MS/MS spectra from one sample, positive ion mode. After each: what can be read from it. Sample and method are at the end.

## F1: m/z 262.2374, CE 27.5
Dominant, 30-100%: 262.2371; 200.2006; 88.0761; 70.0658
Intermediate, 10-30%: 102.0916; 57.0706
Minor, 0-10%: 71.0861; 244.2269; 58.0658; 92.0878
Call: Composition C14H32NO3+; not identified further. Likely class: Organonitrogen compounds. Confidence 1.00.
Peak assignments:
262.2371 C14H32NO3+ precursor
244.2269 C14H30NO2+ (H2O lost)
200.2006 C12H26NO+ (C2H6O2 lost)
102.0916 C5H12NO+
88.0761 C4H10NO+
71.0861 C5H11+
70.0658 C4H8N+
57.0706 C4H9+

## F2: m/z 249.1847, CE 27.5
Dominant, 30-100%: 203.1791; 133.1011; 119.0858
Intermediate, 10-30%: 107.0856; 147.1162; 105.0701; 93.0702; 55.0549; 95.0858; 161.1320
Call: Likely formula C16H24O2 ([M+H]+, ion C16H25O2+). Confidence 0.90.
Peak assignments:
203.1791 C15H23+ (CH2O2 lost)
161.1320 C12H17+ (C4H8O2 lost)
147.1162 C11H15+
133.1011 C10H13+
119.0858 C9H11+
107.0856 C8H11+
105.0701 C8H9+
95.0858 C7H11+
93.0702 C7H9+
55.0549 C4H7+

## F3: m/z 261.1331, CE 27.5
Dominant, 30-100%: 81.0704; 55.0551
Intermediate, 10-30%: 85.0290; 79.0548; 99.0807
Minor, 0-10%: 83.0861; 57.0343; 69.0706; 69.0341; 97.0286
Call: Composition C12H21O6+; not identified further. Confidence 1.00.
Peak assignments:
99.0807 C6H11O+
97.0286 C5H5O2+
85.0290 C4H5O2+
83.0861 C6H11+
81.0704 C6H9+
79.0548 C6H7+
69.0706 C5H9+
69.0341 C4H5O+
57.0343 C3H5O+
55.0551 C4H7+

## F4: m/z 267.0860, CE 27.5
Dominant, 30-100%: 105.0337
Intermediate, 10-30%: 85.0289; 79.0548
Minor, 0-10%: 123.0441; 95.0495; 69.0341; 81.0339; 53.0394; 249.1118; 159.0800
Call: Composition C13H15O6+; not identified further. Likely class: Benzene and substituted derivatives. Confidence 1.00.
Peak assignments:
123.0441 C7H7O2+
105.0337 C7H5O+
95.0495 C6H7O+
85.0289 C4H5O2+
81.0339 C5H5O+
79.0548 C6H7+
69.0341 C4H5O+
53.0394 C4H5+
Candidates, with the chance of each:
vacciniin, O=C(OCC1OC(O)C(O)C(O)C1O)c1ccccc1 as [M+H-H2O]+: 0.42
O=C(OC1C(CO)OC(O)C(O)C1O)c1ccccc1 as [M+H-H2O]+: 0.04
O=C(OC1C(O)C2COC(O2)C1O)c1ccccc1 as [M+H]+: 0.03
O=C(OC1C2OCC(O2)C(O)C1O)c1ccccc1 as [M+H]+: 0.03
O=C(OC1C2COC(O2)C(O)C1O)c1ccccc1 as [M+H]+: 0.03
not listed: 0.45

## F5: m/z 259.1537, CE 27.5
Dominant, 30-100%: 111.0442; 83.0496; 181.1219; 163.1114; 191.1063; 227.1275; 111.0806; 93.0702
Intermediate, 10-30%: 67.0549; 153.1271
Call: Likely formula C13H22O5 ([M+H]+, ion C13H23O5+). Confidence 0.97.
Peak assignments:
227.1275 C12H19O4+ (CH4O lost)
191.1063 C12H15O2+ (CH8O3 lost)
181.1219 C11H17O2+ (C2H6O3 lost)
163.1114 C11H15O+ (C2H8O4 lost)
153.1271 C10H17O+
111.0806 C7H11O+
111.0442 C6H7O2+
93.0702 C7H9+
83.0496 C5H7O+
67.0549 C5H7+

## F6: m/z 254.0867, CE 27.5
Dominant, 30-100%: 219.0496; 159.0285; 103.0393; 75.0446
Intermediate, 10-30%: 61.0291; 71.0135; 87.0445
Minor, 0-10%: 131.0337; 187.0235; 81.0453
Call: Likely formula C8H12O8 ([M+NH4]+, ion C8H16NO8+). Confidence 0.98.
Peak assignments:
219.0496 C8H11O7+ (H2O + NH3 lost)
187.0235 C7H7O6+ (CH9NO2 lost)
159.0285 C6H7O5+ (C2H9NO3 lost)
131.0337 C5H7O4+
103.0393 C4H7O3+
87.0445 C4H7O2+
75.0446 C3H7O2+
71.0135 C3H3O2+
61.0291 C2H5O2+
Candidates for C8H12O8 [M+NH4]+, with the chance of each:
COC(=O)C(O)C(O)(C(=O)OC)C(=O)OC (in silico): 0.13
COC(=O)C(O)C(O)(CC(=O)O)C(=O)OC: 0.09
not listed: 0.78

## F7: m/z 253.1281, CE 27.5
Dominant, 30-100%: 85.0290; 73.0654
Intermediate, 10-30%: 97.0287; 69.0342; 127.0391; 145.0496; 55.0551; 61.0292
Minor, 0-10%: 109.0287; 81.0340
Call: Likely formula C10H20O7 ([M+H]+, ion C10H21O7+). Confidence 0.99.
Peak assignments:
127.0391 C6H7O3+
109.0287 C6H5O2+
97.0287 C5H5O2+
85.0290 C4H5O2+
81.0340 C5H5O+
73.0654 C4H9O+
69.0342 C4H5O+
61.0292 C2H5O2+
55.0551 C4H7+

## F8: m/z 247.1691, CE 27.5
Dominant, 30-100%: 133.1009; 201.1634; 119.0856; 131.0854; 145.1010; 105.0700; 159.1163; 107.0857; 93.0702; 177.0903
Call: Likely formula C16H22O2 ([M+H]+, ion C16H23O2+). Confidence 0.77.
Peak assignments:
201.1634 C15H21+ (CH2O2 lost)
177.0903 C11H13O2+ (C5H10 lost)
159.1163 C12H15+ (C4H8O2 lost)
145.1010 C11H13+
133.1009 C10H13+
131.0854 C10H11+
119.0856 C9H11+
107.0857 C8H11+
105.0700 C8H9+
93.0702 C7H9+

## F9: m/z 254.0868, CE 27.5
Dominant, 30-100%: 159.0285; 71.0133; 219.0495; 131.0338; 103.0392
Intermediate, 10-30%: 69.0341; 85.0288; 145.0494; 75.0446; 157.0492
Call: Likely formula C8H12O8 ([M+NH4]+, ion C8H16NO8+). Confidence 0.96.
Peak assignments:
219.0495 C8H11O7+ (H2O + NH3 lost)
159.0285 C6H7O5+ (C2H9NO3 lost)
157.0492 C7H9O4+ (CH7NO4 lost)
145.0494 C6H9O4+
131.0338 C5H7O4+
103.0392 C4H7O3+
85.0288 C4H5O2+
75.0446 C3H7O2+
71.0133 C3H3O2+
69.0341 C4H5O+
Candidates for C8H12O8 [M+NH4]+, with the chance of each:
COC(=O)C(O)C(O)(CC(=O)O)C(=O)OC: 0.11
COC(=O)C1OC(O)C(O)OC1C(=O)OC (in silico): 0.04
not listed: 0.85

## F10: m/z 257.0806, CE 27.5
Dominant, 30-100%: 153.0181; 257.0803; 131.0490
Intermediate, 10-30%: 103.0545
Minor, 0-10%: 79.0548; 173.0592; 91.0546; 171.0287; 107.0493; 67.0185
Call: Putatively Pinocembrin (C15H12O4, [M+H]+): O=C1CC(c2ccccc2)Oc2cc(O)cc(O)c21. Class: Phenylpropanoids and polyketides > Flavonoids.
Peak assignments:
257.0803 C15H13O4+ precursor
173.0592 C11H9O2+ (C4H4O2 lost)
153.0181 C7H5O4+
131.0490 C9H7O+
107.0493 C7H7O+
103.0545 C8H7+
91.0546 C7H7+ benzyl/tropylium
79.0548 C6H7+ (*c1ccccc1)
67.0185 C4H3O+

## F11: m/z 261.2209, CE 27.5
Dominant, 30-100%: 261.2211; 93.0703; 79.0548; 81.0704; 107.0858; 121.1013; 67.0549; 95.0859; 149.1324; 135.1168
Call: Composition C18H29O+; not identified further. Confidence 1.00.
Peak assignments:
261.2211 C18H29O+ precursor
149.1324 C11H17+
135.1168 C10H15+
121.1013 C9H13+
107.0858 C8H11+
95.0859 C7H11+
93.0703 C7H9+
81.0704 C6H9+
79.0548 C6H7+
67.0549 C5H7+

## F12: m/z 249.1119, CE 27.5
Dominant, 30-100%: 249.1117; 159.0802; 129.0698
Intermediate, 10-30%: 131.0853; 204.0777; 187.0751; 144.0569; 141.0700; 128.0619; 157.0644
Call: Composition C14H17O4+; not identified further. Confidence 1.00.
Peak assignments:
249.1117 C14H17O4+ precursor
204.0777 C12H12O3+•
187.0751 C12H11O2+ (C2H6O2 lost)
159.0802 C11H11O+ (C3H6O3 lost)
157.0644 C11H9O+ (C3H8O3 lost)
144.0569 C10H8O+•
141.0700 C11H9+
131.0853 C10H11+
129.0698 C10H9+
128.0619 C10H8+•

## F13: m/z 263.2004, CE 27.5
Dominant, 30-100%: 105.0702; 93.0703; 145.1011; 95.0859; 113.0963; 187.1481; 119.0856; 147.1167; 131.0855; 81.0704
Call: Composition C17H27O2+; not identified further. Confidence 1.00.
Peak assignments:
187.1481 C14H19+ (C3H8O2 lost)
147.1167 C11H15+
145.1011 C11H13+
131.0855 C10H11+
119.0856 C9H11+
113.0963 C7H13O+
105.0702 C8H9+
95.0859 C7H11+
93.0703 C7H9+
81.0704 C6H9+

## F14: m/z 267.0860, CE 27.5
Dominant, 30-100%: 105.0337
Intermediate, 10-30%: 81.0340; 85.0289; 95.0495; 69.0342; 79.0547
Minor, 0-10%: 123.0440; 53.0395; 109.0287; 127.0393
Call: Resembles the [M+H]+ spectrum of 4,6-O-Benzylidene-D-glucopyranose (OC1OC2COC(c3ccccc3)OC2C(O)C1O, m/z 269.1020); the precursor differs by -H2. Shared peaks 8, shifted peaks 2. Formula C13H14O6, [M+H]+. The scaffold is a hypothesis.
Peak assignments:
127.0393 C6H7O3+
105.0337 C7H5O+
85.0289 C4H5O2+
81.0340 C5H5O+
79.0547 C6H7+
69.0342 C4H5O+

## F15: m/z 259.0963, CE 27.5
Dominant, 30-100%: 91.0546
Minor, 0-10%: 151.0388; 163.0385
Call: Composition C15H15O4+; not identified further. Likely class: Benzene and substituted derivatives. Confidence 1.00.
Peak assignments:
163.0385 C9H7O3+ (C6H8O lost)
151.0388 C8H7O3+
91.0546 C7H7+

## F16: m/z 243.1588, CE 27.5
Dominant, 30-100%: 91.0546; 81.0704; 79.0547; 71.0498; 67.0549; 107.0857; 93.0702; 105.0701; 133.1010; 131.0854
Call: Likely formula C13H22O4 ([M+H]+, ion C13H23O4+). Confidence 0.79.
Peak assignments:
133.1010 C10H13+
131.0854 C10H11+
107.0857 C8H11+
105.0701 C8H9+
93.0702 C7H9+
91.0546 C7H7+
81.0704 C6H9+
79.0547 C6H7+
71.0498 C4H7O+
67.0549 C5H7+

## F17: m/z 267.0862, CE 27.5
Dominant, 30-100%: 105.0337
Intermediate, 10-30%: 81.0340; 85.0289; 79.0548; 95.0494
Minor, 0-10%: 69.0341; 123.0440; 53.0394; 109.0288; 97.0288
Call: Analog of 4,6-O-Benzylidene-D-glucopyranose (OC1OC2COC(c3ccccc3)OC2C(O)C1O); mass difference -2.0157, -H2. 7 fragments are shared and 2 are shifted. Likely C13H14O6, observed as [M+H]+. The link is tentative.
Peak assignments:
105.0337 C7H5O+
97.0288 C5H5O2+
85.0289 C4H5O2+
81.0340 C5H5O+
79.0548 C6H7+
69.0341 C4H5O+

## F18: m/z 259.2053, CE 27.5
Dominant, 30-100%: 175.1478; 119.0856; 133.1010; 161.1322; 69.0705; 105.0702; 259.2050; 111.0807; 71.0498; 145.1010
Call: Composition C18H27O+; not identified further. Likely class: Prenol lipids. Confidence 1.00.
Peak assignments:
259.2050 C18H27O+ precursor
175.1478 C13H19+ (C5H8O lost)
161.1322 C12H17+ (C6H10O lost)
145.1010 C11H13+
133.1010 C10H13+
119.0856 C9H11+
111.0807 C7H11O+
105.0702 C8H9+
71.0498 C4H7O+
69.0705 C5H9+

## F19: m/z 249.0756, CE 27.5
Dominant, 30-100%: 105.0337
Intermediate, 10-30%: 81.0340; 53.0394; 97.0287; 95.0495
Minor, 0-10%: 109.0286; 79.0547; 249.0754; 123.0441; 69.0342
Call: Composition C13H13O5+; not identified further. Confidence 1.00.
Peak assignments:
249.0754 C13H13O5+ precursor
123.0441 C7H7O2+
109.0286 C6H5O2+
105.0337 C7H5O+
97.0287 C5H5O2+
95.0495 C6H7O+
81.0340 C5H5O+
79.0547 C6H7+
53.0394 C4H5+
Candidates, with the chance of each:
vacciniin, O=C(OCC1OC(O)C(O)C(O)C1O)c1ccccc1 as [M+H-2H2O]+: 0.09
O=C(OC1COC2C(O)C(O)OC12)c1ccccc1 as [M+H-H2O]+: 0.08
O=C(OC1C(O)C2COC(O2)C1O)c1ccccc1 as [M+H-H2O]+: 0.07
O=C(OC1COC2C(=O)COC12)c1ccccc1 as [M+H]+: 0.05
not listed: 0.71

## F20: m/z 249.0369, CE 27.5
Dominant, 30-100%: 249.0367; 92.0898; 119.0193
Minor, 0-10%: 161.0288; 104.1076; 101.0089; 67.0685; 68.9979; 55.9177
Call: Unknown.

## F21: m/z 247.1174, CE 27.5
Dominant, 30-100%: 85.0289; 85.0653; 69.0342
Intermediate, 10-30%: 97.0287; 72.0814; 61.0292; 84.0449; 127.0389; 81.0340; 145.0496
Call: Composition C11H19O6+; not identified further. Confidence 0.99.
Peak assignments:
145.0496 C6H9O4+
127.0389 C6H7O3+
97.0287 C5H5O2+
85.0653 C5H9O+
85.0289 C4H5O2+
81.0340 C5H5O+
69.0342 C4H5O+
61.0292 C2H5O2+

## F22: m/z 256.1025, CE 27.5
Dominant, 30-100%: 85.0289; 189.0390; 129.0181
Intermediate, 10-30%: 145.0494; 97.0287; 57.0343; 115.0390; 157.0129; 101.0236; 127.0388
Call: Likely formula C8H14O8 ([M+NH4]+, ion C8H18NO8+). Confidence 0.93.
Peak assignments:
189.0390 C7H9O6+ (CH9NO2 lost)
157.0129 C6H5O5+ (C2H13NO3 lost)
145.0494 C6H9O4+
129.0181 C5H5O4+
127.0388 C6H7O3+
115.0390 C5H7O3+
101.0236 C4H5O3+
97.0287 C5H5O2+
85.0289 C4H5O2+
57.0343 C3H5O+

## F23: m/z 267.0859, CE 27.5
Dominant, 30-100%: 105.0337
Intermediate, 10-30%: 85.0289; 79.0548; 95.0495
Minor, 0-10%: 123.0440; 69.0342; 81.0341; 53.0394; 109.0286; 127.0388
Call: Composition C13H15O6+; not identified further. Likely class: Benzene and substituted derivatives. Confidence 1.00.
Peak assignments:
123.0440 C7H7O2+
105.0337 C7H5O+
95.0495 C6H7O+
85.0289 C4H5O2+
81.0341 C5H5O+
79.0548 C6H7+
69.0342 C4H5O+
53.0394 C4H5+
Candidates, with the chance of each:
vacciniin, O=C(OCC1OC(O)C(O)C(O)C1O)c1ccccc1 as [M+H-H2O]+: 0.42
O=C(OC1C(CO)OC(O)C(O)C1O)c1ccccc1 as [M+H-H2O]+: 0.04
O=C(OC1C(O)C2COC(O2)C1O)c1ccccc1 as [M+H]+: 0.03
O=C(OC1C2OCC(O2)C(O)C1O)c1ccccc1 as [M+H]+: 0.03
O=C(OC1C2COC(O2)C(O)C1O)c1ccccc1 as [M+H]+: 0.03
not listed: 0.45

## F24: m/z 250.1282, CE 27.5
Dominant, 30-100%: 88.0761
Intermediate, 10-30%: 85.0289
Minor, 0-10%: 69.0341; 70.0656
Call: Likely formula C10H19NO6 ([M+H]+, ion C10H20NO6+). Confidence 0.95.
Peak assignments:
88.0761 C4H10NO+
85.0289 C4H5O2+
Candidates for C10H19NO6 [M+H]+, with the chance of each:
2-(hydroxymethyl)-6-morpholin-4-yloxane-3,4,5-triol, OCC1OC(N2CCOCC2)C(O)C(O)C1O: 0.09
N-[3,4,5-trihydroxy-6-(hydroxymethyl)oxan-2-yl]butanamide, CCCC(=O)NC1OC(CO)C(O)C(O)C1O: 0.03
not listed: 0.88

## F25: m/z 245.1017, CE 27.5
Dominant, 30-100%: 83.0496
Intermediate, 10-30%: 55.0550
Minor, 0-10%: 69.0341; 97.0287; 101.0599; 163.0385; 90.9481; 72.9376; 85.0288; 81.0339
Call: Composition C11H17O6+; not identified further. Confidence 1.00.
Peak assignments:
97.0287 C5H5O2+
83.0496 C5H7O+
69.0341 C4H5O+
55.0550 C4H7+

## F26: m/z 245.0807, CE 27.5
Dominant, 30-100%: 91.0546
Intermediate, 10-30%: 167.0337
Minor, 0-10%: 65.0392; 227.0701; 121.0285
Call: Likely formula C14H12O4 ([M+H]+, ion C14H13O4+). Likely class: Benzene and substituted derivatives. Confidence 0.99.
Peak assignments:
167.0337 C8H7O4+ (C6H6 lost)
91.0546 C7H7+
Candidates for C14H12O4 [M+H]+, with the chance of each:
2-hydroxy-4-phenylmethoxybenzoic acid, O=C(O)c1ccc(OCc2ccccc2)cc1O: 0.10
not listed: 0.90

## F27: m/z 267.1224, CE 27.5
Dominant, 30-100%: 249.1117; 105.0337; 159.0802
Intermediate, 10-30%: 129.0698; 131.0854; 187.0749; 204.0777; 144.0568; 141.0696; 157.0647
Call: Composition C14H19O5+; not identified further. Confidence 1.00.
Peak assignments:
249.1117 C14H17O4+ (H2O lost)
204.0777 C12H12O3+•
187.0749 C12H11O2+ (C2H8O3 lost)
159.0802 C11H11O+
157.0647 C11H9O+
144.0568 C10H8O+•
141.0696 C11H9+
131.0854 C10H11+
129.0698 C10H9+
105.0337 C7H5O+

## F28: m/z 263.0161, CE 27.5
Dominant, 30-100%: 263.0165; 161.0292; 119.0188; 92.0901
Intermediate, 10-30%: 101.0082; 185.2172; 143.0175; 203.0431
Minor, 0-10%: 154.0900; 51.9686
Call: Not annotated.

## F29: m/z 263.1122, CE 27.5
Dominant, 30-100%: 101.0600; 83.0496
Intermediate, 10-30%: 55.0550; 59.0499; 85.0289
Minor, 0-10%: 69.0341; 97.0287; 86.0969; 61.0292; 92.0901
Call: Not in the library, but it fragments like Torachrysone 8-O-Glucoside (COc1cc(OC2OC(CO)C(O)C(O)C2O)c2c(O)c(C(C)=O)c(C)cc2c1) offset by -146.0368 = -C9H6O2. (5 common, 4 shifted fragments) So [M+H]+ of C11H18O7. The scaffold is a hypothesis.
Peak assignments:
101.0600 C5H9O2+
97.0287 C5H5O2+
85.0289 C4H5O2+
83.0496 C5H7O+
69.0341 C4H5O+
61.0292 C2H5O2+
59.0499 C3H7O+
55.0550 C4H7+

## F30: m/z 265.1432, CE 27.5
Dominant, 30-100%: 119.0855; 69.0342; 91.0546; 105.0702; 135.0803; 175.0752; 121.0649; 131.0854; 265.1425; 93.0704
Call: Composition C15H21O4+; not identified further. Confidence 1.00.
Peak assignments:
265.1425 C15H21O4+ precursor
175.0752 C11H11O2+ (C4H10O2 lost)
135.0803 C9H11O+
131.0854 C10H11+
121.0649 C8H9O+
119.0855 C9H11+
105.0702 C8H9+
93.0704 C7H9+
91.0546 C7H7+
69.0342 C4H5O+

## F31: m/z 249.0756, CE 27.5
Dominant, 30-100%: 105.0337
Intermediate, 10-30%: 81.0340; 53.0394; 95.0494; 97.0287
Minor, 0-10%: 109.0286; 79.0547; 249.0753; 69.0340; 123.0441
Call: Composition C13H13O5+; not identified further. Confidence 1.00.
Peak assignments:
249.0753 C13H13O5+ precursor
123.0441 C7H7O2+
109.0286 C6H5O2+
105.0337 C7H5O+
97.0287 C5H5O2+
95.0494 C6H7O+
81.0340 C5H5O+
79.0547 C6H7+
69.0340 C4H5O+
53.0394 C4H5+
Candidates, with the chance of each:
vacciniin, O=C(OCC1OC(O)C(O)C(O)C1O)c1ccccc1 as [M+H-2H2O]+: 0.09
O=C(OC1COC2C(O)C(O)OC12)c1ccccc1 as [M+H-H2O]+: 0.08
O=C(OC1C(O)C2COC(O2)C1O)c1ccccc1 as [M+H-H2O]+: 0.07
O=C(OC1COC2C(=O)COC12)c1ccccc1 as [M+H]+: 0.05
not listed: 0.71

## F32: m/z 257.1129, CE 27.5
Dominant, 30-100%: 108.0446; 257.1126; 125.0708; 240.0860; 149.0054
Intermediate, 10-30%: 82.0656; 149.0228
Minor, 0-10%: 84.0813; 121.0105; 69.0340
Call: Composition C11H17N2O5+; not identified further. Confidence 1.00.
Peak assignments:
257.1126 C11H17N2O5+ precursor
240.0860 C11H14NO5+ (NH3 lost)
149.0228 C8H5O3+
125.0708 C6H9N2O+
108.0446 C6H6NO+
84.0813 C5H10N+
82.0656 C5H8N+
69.0340 C4H5O+
Candidates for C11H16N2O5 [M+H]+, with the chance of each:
1-(beta-Ribofuranosyl)-1,4-dihydronicotinamide, NC(=O)C1=CN(C2OC(CO)C(O)C2O)C=CC1: 0.52
not listed: 0.48

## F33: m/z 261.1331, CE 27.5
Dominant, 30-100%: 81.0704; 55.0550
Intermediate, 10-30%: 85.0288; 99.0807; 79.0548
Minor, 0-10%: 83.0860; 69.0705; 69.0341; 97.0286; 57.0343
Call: Composition C12H21O6+; not identified further. Confidence 1.00.
Peak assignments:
99.0807 C6H11O+
97.0286 C5H5O2+
85.0288 C4H5O2+
83.0860 C6H11+
81.0704 C6H9+
79.0548 C6H7+
69.0705 C5H9+
69.0341 C4H5O+
57.0343 C3H5O+
55.0550 C4H7+

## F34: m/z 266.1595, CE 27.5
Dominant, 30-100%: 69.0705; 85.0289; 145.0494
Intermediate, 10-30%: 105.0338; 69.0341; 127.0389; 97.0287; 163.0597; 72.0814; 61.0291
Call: Likely formula C11H20O6 ([M+NH4]+, ion C11H24NO6+). Confidence 0.92.
Peak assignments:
163.0597 C6H11O5+
145.0494 C6H9O4+
127.0389 C6H7O3+
105.0338 C7H5O+
97.0287 C5H5O2+
85.0289 C4H5O2+
69.0705 C5H9+
69.0341 C4H5O+
61.0291 C2H5O2+
Candidates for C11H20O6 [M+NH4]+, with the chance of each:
CC(C)=CCOC1OC(CO)C(O)C(O)C1O: 0.06
2-Methyl-2-buten-1-ol O-Glucopyranoside, CC=C(C)COC1OC(CO)C(O)C(O)C1O: 0.06
Crenulatin, C=CC(C)(C)OC1OC(CO)C(O)C(O)C1O: 0.03
not listed: 0.85

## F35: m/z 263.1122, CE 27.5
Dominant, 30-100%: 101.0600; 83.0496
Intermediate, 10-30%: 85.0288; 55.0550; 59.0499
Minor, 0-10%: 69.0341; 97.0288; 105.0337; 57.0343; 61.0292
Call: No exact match. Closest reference: Torachrysone 8-O-Glucoside, COc1cc(OC2OC(CO)C(O)C(O)C2O)c2c(O)c(C(C)=O)c(C)cc2c1 ([M+H]+ 409.1493), shifted by -146.0368 (-C9H6O2). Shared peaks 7, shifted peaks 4. Likely C11H18O7, observed as [M+H]+. Treat the relationship as a lead only.
Peak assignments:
101.0600 C5H9O2+
97.0288 C5H5O2+
85.0288 C4H5O2+
83.0496 C5H7O+
69.0341 C4H5O+
61.0292 C2H5O2+
59.0499 C3H7O+
57.0343 C3H5O+
55.0550 C4H7+

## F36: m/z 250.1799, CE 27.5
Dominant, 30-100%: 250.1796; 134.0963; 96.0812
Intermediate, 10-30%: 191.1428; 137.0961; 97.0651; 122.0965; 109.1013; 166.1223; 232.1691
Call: Likely formula C15H23NO2 ([M+H]+, ion C15H24NO2+). Confidence 0.79.
Peak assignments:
250.1796 C15H24NO2+ precursor
232.1691 C15H22NO+ (H2O lost)
191.1428 C13H19O+ (C2H5NO lost)
166.1223 C10H16NO+ (C5H8O lost)
137.0961 C9H13O+
134.0963 C9H12N+
122.0965 C8H12N+
109.1013 C8H13+
97.0651 C6H9O+
96.0812 C6H10N+

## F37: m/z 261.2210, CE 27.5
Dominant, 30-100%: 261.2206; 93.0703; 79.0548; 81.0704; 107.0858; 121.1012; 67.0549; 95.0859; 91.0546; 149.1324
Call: Composition C18H29O+; not identified further. Confidence 1.00.
Peak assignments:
261.2206 C18H29O+ precursor
149.1324 C11H17+
121.1012 C9H13+
107.0858 C8H11+
95.0859 C7H11+
93.0703 C7H9+
91.0546 C7H7+
81.0704 C6H9+
79.0548 C6H7+
67.0549 C5H7+

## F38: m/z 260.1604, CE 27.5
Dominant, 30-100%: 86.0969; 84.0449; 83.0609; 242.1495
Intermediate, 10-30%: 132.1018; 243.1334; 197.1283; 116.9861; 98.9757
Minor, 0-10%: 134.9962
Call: Likely formula C11H21N3O4 ([M+H]+, ion C11H22N3O4+). Likely class: Carboxylic acids and derivatives. Confidence 0.96.
Peak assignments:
243.1334 C11H19N2O4+ (NH3 lost)
242.1495 C11H20N3O3+ (H2O lost)
197.1283 C10H17N2O2+ (CH5NO2 lost)
132.1018 C6H14NO2+
86.0969 C5H12N+
84.0449 C4H6NO+
83.0609 C4H7N2+
Candidates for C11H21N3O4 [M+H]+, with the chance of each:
Gln-Ile, CCC(C)C(NC(=O)C(N)CCC(N)=O)C(=O)O: 0.13
Gln-Leu, CC(C)CC(NC(=O)C(N)CCC(N)=O)C(=O)O: 0.04
not listed: 0.83

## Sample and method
Species named by the depositors: Prunus persica
Instrument: Q Exactive
Study: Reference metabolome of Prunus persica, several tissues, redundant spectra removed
